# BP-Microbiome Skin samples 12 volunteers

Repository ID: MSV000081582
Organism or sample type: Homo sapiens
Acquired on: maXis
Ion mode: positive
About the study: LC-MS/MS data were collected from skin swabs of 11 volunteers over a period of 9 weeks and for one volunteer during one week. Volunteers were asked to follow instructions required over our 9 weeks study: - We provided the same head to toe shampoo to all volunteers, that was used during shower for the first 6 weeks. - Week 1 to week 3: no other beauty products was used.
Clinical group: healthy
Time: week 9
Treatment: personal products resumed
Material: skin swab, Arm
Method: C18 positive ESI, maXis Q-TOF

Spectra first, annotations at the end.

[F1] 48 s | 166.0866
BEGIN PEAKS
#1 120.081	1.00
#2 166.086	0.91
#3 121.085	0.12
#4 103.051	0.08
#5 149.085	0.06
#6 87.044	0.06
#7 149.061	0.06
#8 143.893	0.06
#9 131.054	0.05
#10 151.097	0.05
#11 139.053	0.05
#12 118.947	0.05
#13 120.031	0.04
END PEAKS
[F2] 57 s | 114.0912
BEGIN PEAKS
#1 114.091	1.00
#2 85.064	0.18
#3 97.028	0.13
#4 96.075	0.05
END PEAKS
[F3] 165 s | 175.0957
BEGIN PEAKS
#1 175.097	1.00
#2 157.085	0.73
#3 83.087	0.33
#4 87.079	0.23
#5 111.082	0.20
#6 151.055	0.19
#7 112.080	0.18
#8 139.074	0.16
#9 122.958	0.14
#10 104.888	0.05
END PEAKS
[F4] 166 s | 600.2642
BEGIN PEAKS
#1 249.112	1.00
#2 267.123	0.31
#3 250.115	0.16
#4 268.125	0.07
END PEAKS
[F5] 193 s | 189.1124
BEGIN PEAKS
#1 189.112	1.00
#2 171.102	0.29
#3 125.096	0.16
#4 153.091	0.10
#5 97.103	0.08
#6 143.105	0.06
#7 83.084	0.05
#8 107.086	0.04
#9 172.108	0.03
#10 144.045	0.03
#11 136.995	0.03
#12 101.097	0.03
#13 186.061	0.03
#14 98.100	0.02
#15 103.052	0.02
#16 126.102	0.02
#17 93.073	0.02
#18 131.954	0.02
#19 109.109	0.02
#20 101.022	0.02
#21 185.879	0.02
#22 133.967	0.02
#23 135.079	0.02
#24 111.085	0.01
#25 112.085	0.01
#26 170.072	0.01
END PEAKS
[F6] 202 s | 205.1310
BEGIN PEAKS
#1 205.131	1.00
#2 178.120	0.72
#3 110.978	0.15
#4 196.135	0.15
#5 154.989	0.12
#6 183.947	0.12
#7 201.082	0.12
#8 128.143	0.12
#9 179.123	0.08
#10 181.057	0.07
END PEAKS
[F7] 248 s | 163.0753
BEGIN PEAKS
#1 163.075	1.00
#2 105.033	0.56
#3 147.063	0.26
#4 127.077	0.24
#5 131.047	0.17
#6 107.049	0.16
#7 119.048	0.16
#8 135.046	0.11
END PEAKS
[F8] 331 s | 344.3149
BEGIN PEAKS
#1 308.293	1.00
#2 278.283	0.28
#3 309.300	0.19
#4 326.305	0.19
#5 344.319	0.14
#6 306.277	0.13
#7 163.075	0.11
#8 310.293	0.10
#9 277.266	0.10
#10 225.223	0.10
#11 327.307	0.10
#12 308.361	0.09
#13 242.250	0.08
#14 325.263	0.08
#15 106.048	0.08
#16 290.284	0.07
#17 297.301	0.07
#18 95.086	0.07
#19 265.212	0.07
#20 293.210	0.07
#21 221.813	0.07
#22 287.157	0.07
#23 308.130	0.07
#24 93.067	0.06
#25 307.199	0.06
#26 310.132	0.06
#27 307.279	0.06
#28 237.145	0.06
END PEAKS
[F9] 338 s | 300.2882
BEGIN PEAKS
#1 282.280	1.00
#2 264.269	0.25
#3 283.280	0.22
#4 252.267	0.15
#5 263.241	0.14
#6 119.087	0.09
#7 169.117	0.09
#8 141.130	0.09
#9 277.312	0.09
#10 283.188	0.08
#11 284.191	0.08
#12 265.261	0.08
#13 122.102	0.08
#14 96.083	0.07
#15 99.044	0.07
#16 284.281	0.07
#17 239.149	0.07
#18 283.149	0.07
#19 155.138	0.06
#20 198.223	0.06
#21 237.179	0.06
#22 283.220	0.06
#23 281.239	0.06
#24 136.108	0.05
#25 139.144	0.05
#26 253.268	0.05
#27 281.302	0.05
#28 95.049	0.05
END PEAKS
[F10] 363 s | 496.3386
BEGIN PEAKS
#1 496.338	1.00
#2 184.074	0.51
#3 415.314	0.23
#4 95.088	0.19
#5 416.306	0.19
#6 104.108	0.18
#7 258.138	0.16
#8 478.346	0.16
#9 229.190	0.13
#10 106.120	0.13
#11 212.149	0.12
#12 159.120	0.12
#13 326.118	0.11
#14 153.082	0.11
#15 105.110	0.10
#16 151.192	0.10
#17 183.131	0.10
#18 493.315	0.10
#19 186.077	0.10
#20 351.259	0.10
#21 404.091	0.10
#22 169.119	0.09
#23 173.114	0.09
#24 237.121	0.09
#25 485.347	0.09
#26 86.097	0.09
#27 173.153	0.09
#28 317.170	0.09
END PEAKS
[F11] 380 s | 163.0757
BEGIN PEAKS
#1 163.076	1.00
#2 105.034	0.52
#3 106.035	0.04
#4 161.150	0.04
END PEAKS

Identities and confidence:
F1 (166.0866): Likely formula C9H11NO2 ([M+H]+, ion C9H12NO2+).
Structure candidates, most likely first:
- Cinnamic acid, O=C(O)C=Cc1ccccc1 as [M+NH4]+ (0.18)
- Phenylalanine, NC(Cc1ccccc1)C(=O)O as [M+H]+ (0.10)
- other (0.72)
F2 (114.0912): Composition C6H12NO+; not identified further.
F3 (175.0957): Likely formula C8H14O4 ([M+H]+, ion C8H15O4+).
Structure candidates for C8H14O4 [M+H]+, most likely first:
- Suberic acid, O=C(O)CCCCCCC(=O)O (0.47)
- other (0.53)
F4 (600.2642): [M+NH4]+ of C28H38O13. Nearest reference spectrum Lyoniresinol 9'-glucoside, COc1cc(C2c3c(cc(OC)c(O)c3OC)CC(CO)C2COC2OC(CO)C(O)C(O)C2O)cc(OC)c1O; the fit is partial, so an isomer is as likely. Alternative with the same formula: COc1cc(C2c3cc(OC)c(OC4OC(CO)C(O)C(O)C4O)c(OC)c3CC(CO)C2CO)cc(OC)c1O.
F5 (189.1124): Formula C9H16O4, ion [M+H]+. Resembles Azelaic acid (O=C(O)CCCCCCCC(=O)O) but not peak for peak; possibly an isomer.
F6 (205.1310): Composition C10H18N2NaO+; not identified further. This ion alone may not settle the call.
F7 (163.0753): Likely formula C10H10O2 ([M+H]+, ion C10H11O2+).
Structure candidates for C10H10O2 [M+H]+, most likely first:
- Benzoylacetone, CC(=O)CC(=O)c1ccccc1 (0.25)
- Allyl benzoate, C=CCOC(=O)c1ccccc1 (0.11)
- 2-methoxy-4-[(E)-prop-1-enyl]cyclohexa-1,3-dien-5-yn-1-ol, CC=Cc1c#cc(O)c(OC)c1 (in silico) (0.03)
- other (0.61)
F8 (344.3149): Composition C20H42NO3+; not identified further.
F9 (300.2882): Composition C18H38NO2+; not identified further.
F10 (496.3386): LPC 16:0, C24H50NO7P, [M+H]+; lysophosphatidylcholine by its class-specific fragments.
F11 (163.0757): Composition C10H11O2+; not identified further. Possibly formed in the source.
